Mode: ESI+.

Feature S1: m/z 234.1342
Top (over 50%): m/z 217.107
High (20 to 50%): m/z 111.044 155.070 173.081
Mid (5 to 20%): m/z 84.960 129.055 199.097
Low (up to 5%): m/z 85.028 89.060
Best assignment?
Composition C10H20NO5+; not identified further. Eluted at 142 s.
Assigned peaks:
m/z 217.107 C10H17O5+
m/z 199.097 C10H15O4+
m/z 173.081 C8H13O4+
m/z 155.070 C8H11O3+
m/z 129.055 C6H9O3+
m/z 111.044 C6H7O2+
m/z 89.060 C4H9O2+
m/z 85.028 C4H5O2+

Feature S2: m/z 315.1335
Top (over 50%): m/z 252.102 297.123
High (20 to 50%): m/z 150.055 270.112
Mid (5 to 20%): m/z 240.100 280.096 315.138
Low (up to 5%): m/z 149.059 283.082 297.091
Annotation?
Likely formula C17H18N2O4 ([M+H]+, ion C17H19N2O4+). Eluted at 158 s.
Assigned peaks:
m/z 315.138 C17H19N2O4+ (precursor)
m/z 297.123 C17H17N2O3+
m/z 270.112 C16H16NO3+
m/z 252.102 C16H14NO2+
m/z 150.055 C8H8NO2+
m/z 149.059 C9H9O2+

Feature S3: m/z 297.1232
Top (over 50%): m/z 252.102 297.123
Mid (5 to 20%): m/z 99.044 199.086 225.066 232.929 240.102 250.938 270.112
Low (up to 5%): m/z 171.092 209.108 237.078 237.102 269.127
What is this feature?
Tentative composition C17H17N2O3+. This ion alone may not settle the call. Eluted at 158 s.
Assigned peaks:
m/z 297.123 C17H17N2O3+ (precursor)
m/z 270.112 C16H16NO3+
m/z 252.102 C16H14NO2+
m/z 240.102 C15H14NO2+
m/z 237.102 C15H13N2O+
m/z 225.066 C13H9N2O2+
m/z 209.108 C14H13N2+
m/z 199.086 C12H11N2O+
m/z 171.092 C11H11N2+
m/z 99.044 C5H7O2+

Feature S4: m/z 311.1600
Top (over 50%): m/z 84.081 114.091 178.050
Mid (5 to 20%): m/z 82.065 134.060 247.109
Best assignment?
Ion C15H23N2O5+; neutral C15H22N2O5, RDBE 6; structure open. Eluted at 161 s.
Assigned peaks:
m/z 247.109 C13H15N2O3+
m/z 178.050 C9H8NO3+
m/z 134.060 C8H8NO+
m/z 114.091 C6H12NO+
m/z 84.081 C5H10N+
m/z 82.065 C5H8N+

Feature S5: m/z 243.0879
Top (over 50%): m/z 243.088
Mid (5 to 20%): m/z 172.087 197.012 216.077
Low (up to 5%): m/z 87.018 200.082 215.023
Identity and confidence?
[M+H]+ of C12H10N4O2: lumichrome, Cc1cc2nc3[nH]c(=O)[nH]c(=O)c3nc2cc1C. Class: Pteridines and derivatives. Eluted at 164 s.
Candidates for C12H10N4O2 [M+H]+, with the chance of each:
lumichrome, Cc1cc2nc3[nH]c(=O)[nH]c(=O)c3nc2cc1C (0.92)
other (0.08)
Assigned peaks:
m/z 243.088 C12H11N4O2+ (precursor)
m/z 216.077 C11H10N3O2+
m/z 200.082 C11H10N3O+
m/z 172.087 C10H10N3+
m/z 87.018 C2H3N2O2+

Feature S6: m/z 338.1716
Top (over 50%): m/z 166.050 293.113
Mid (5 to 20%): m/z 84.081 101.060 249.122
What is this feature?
Composition C16H24N3O5+; not identified further. Eluted at 171 s.
Assigned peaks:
m/z 293.113 C14H17N2O5+
m/z 249.122 C13H17N2O3+
m/z 166.050 C8H8NO3+
m/z 101.060 C5H9O2+
m/z 84.081 C5H10N+

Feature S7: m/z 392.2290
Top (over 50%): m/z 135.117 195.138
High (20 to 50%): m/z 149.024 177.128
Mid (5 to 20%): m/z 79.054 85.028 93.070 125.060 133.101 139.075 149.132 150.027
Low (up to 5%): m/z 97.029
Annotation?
[M+NH4]+ of C18H30O8. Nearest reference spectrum 2-[2-[(Z)-pent-2-enyl]-3-[3,4,5-trihydroxy-6-(hydroxymethyl)oxan-2-yl]oxycyclopentyl]acetic acid, CCC=CCC1C(CC(=O)O)CCC1OC1OC(CO)C(O)C(O)C1O; the fit is partial, so an isomer is as likely. Compound class: Lipids and lipid-like molecules > Fatty Acyls. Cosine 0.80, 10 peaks. Eluted at 171 s.
Assigned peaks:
m/z 195.138 C12H19O2+
m/z 177.128 C12H17O+
m/z 149.132 C11H17+
m/z 139.075 C8H11O2+
m/z 135.117 C10H15+
m/z 133.101 C10H13+
m/z 125.060 C7H9O2+
m/z 85.028 C4H5O2+

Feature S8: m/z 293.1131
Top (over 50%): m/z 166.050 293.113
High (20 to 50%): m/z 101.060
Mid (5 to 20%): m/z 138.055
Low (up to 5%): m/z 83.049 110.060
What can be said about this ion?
Precursor ion composition C14H17N2O5+; no structure assigned. May be an in-source fragment of S6. Eluted at 172 s.
Assigned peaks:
m/z 293.113 C14H17N2O5+ (precursor)
m/z 166.050 C8H8NO3+
m/z 138.055 C7H8NO2+
m/z 110.060 C6H8NO+
m/z 101.060 C5H9O2+
m/z 83.049 C5H7O+

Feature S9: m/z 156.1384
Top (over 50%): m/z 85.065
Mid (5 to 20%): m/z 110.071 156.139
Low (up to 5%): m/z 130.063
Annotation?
Composition C9H18NO+; not identified further. Eluted at 173 s.
Assigned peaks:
m/z 156.139 C9H18NO+ (precursor)
m/z 85.065 C5H9O+

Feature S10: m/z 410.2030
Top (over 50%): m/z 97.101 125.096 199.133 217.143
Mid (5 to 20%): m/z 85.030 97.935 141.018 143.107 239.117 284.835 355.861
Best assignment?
Likely formula C17H28O10 ([M+NH4]+, ion C17H32NO10+). Eluted at 177 s.
Assigned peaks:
m/z 217.143 C11H21O4+
m/z 199.133 C11H19O3+
m/z 143.107 C8H15O2+
m/z 141.018 C6H5O4+
m/z 125.096 C8H13O+
m/z 97.101 C7H13+

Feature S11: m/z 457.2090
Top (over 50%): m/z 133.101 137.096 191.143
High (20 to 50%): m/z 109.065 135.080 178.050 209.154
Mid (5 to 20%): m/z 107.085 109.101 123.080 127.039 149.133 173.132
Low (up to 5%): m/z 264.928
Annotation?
Likely formula C22H32O10 ([M+H]+, ion C22H33O10+). Class: Fatty Acyls. Eluted at 178 s.
Candidates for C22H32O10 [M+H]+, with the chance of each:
CC1=CC(=O)CC(C)(C)C1C=CC(C)OC1OC(COC(=O)CC(=O)O)C(O)C(O)C1O (in silico) (0.19)
other (0.81)
Assigned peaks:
m/z 209.154 C13H21O2+
m/z 191.143 C13H19O+
m/z 173.132 C13H17+
m/z 149.133 C11H17+
m/z 137.096 C9H13O+
m/z 135.080 C9H11O+
m/z 133.101 C10H13+
m/z 127.039 C6H7O3+
m/z 123.080 C8H11O+
m/z 109.101 C8H13+
m/z 109.065 C7H9O+
m/z 107.085 C8H11+

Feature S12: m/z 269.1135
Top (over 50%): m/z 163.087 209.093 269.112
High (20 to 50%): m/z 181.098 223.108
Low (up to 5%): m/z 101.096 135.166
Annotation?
Likely formula C12H16N2O5 ([M+H]+, ion C12H17N2O5+). Class: Carboxylic acids and derivatives. Eluted at 181 s.
Assigned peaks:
m/z 269.112 C12H17N2O5+ (precursor)
m/z 223.108 C11H15N2O3+
m/z 209.093 C10H13N2O3+
m/z 181.098 C9H13N2O2+
m/z 163.087 C9H11N2O+
m/z 101.096 C6H13O+

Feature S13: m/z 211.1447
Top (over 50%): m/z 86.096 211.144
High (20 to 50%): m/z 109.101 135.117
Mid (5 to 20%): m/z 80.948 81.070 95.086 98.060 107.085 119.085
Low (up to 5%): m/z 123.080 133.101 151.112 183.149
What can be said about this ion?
Likely formula C11H18N2O2 ([M+H]+, ion C11H19N2O2+). Eluted at 181 s.
Assigned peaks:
m/z 211.144 C11H19N2O2+ (precursor)
m/z 183.149 C10H19N2O+
m/z 151.112 C10H15O+
m/z 135.117 C10H15+
m/z 133.101 C10H13+
m/z 123.080 C8H11O+
m/z 119.085 C9H11+
m/z 109.101 C8H13+
m/z 107.085 C8H11+
m/z 98.060 C5H8NO+
m/z 95.086 C7H11+
m/z 86.096 C5H12N+
m/z 81.070 C6H9+

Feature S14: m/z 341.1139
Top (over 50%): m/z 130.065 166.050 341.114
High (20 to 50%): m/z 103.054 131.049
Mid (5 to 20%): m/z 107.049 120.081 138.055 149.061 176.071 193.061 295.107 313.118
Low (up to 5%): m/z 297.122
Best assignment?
Tentative composition C18H17N2O5+. Eluted at 188 s.
Assigned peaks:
m/z 341.114 C18H17N2O5+ (precursor)
m/z 313.118 C17H17N2O4+
m/z 297.122 C17H17N2O3+
m/z 295.107 C17H15N2O3+
m/z 193.061 C9H9N2O3+
m/z 176.071 C10H10NO2+
m/z 166.050 C8H8NO3+
m/z 138.055 C7H8NO2+
m/z 131.049 C9H7O+
m/z 130.065 C9H8N+
m/z 120.081 C8H10N+
m/z 107.049 C7H7O+
m/z 103.054 C8H7+

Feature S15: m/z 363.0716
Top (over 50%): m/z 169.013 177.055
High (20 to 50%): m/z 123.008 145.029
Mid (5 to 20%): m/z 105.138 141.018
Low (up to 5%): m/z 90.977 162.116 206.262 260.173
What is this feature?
Tentative composition C17H15O9+. Eluted at 202 s.
Assigned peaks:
m/z 177.055 C10H9O3+
m/z 169.013 C7H5O5+
m/z 145.029 C9H5O2+
m/z 141.018 C6H5O4+

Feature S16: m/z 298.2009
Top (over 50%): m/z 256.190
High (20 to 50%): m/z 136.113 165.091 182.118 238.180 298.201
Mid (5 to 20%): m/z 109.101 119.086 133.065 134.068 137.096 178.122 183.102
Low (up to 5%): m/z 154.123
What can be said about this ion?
Tentative composition C16H28NO4+. Eluted at 252 s.
Assigned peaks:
m/z 298.201 C16H28NO4+ (precursor)
m/z 256.190 C14H26NO3+
m/z 238.180 C14H24NO2+
m/z 183.102 C10H15O3+
m/z 182.118 C10H16NO2+
m/z 178.122 C11H16NO+
m/z 165.091 C10H13O2+
m/z 154.123 C9H16NO+
m/z 137.096 C9H13O+
m/z 136.113 C9H14N+
m/z 133.065 C9H9O+
m/z 119.086 C9H11+
m/z 109.101 C8H13+

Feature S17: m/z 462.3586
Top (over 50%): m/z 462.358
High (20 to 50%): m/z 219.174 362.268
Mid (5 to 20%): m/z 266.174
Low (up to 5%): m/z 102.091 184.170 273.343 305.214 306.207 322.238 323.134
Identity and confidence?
Likely formula C28H47NO4 ([M+H]+, ion C28H48NO4+). Eluted at 267 s.
Candidates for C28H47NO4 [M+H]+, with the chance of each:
CC(C)(C)c1cc(CCC(=O)OCCN2C(C)(C)CC(O)CC2(C)C)cc(C(C)(C)C)c1O (in silico) (0.21)
CC(C)(C)c1cc(CCC(=O)OC2CC(C)(C)N(CCO)C(C)(C)C2)cc(C(C)(C)C)c1O (0.04)
CCCCc1cc(CCC(=O)OCCN2C(C)(C)CC(O)CC2(C)C)cc(CCCC)c1O (0.04)
other (0.71)
Assigned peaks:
m/z 462.358 C28H48NO4+ (precursor)
m/z 362.268 C22H36NO3+
m/z 322.238 C19H32NO3+
m/z 306.207 C18H28NO3+
m/z 219.174 C15H23O+
m/z 184.170 C11H22NO+
m/z 102.091 C5H12NO+

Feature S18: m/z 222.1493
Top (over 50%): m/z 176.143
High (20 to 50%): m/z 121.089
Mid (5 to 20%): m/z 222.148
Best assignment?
Composition C13H20NO2+; not identified further. Class: Carboxylic acids and derivatives. Eluted at 269 s.
Assigned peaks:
m/z 222.148 C13H20NO2+ (precursor)
m/z 176.143 C12H18N+
m/z 121.089 C8H11N+•

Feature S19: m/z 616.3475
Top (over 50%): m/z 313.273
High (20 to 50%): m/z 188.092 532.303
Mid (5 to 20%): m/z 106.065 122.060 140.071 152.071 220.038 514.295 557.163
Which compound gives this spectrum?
Likely formula C27H54NO12P ([M+H]+, ion C27H55NO12P+). Class: Glycerophospholipids. Eluted at 303 s.
Candidates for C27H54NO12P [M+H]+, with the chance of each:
CCCCCCCCCCCCCCCC(=O)OCC(O)COP(=O)(O)OCCNCC1(O)OCC(O)C(O)C1O (0.24)
CCCCCCCCCCCCCCCC(=O)OC(CO)COP(=O)(O)OCCNCC1(O)OCC(O)C(O)C1O (0.09)
other (0.67)
Assigned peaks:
m/z 532.303 C26H47NO8P+
m/z 514.295 C26H45NO7P+
m/z 313.273 C19H37O3+
m/z 220.038 C7H11NO5P+
m/z 188.092 C8H14NO4+
m/z 152.071 C8H10NO2+
m/z 140.071 C7H10NO2+
m/z 122.060 C7H8NO+
m/z 106.065 C7H8N+

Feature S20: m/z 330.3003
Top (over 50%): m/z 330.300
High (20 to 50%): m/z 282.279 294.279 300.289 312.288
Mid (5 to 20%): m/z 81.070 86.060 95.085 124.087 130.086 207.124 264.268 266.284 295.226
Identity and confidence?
Composition C19H40NO3+; not identified further. Eluted at 304 s.
Assigned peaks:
m/z 330.300 C19H40NO3+ (precursor)
m/z 312.288 C19H38NO2+
m/z 300.289 C18H38NO2+
m/z 294.279 C19H36NO+
m/z 282.279 C18H36NO+
m/z 266.284 C18H36N+
m/z 264.268 C18H34N+
m/z 130.086 C6H12NO2+
m/z 95.085 C7H11+
m/z 86.060 C4H8NO+
m/z 81.070 C6H9+

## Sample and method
Organism: Zea mays
MS platform: Q-Exactive
Preparation in this study: Plant tissue extracts analysed by untargeted LC-MS/MS on a Q-Exactive.
Study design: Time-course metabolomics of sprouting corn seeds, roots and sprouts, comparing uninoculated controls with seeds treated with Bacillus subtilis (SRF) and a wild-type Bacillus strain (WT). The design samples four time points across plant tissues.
Sample metadata: treatment: uninoculated control; material: root; time: time point T4
Dataset: Corn Time Laps II
MassIVE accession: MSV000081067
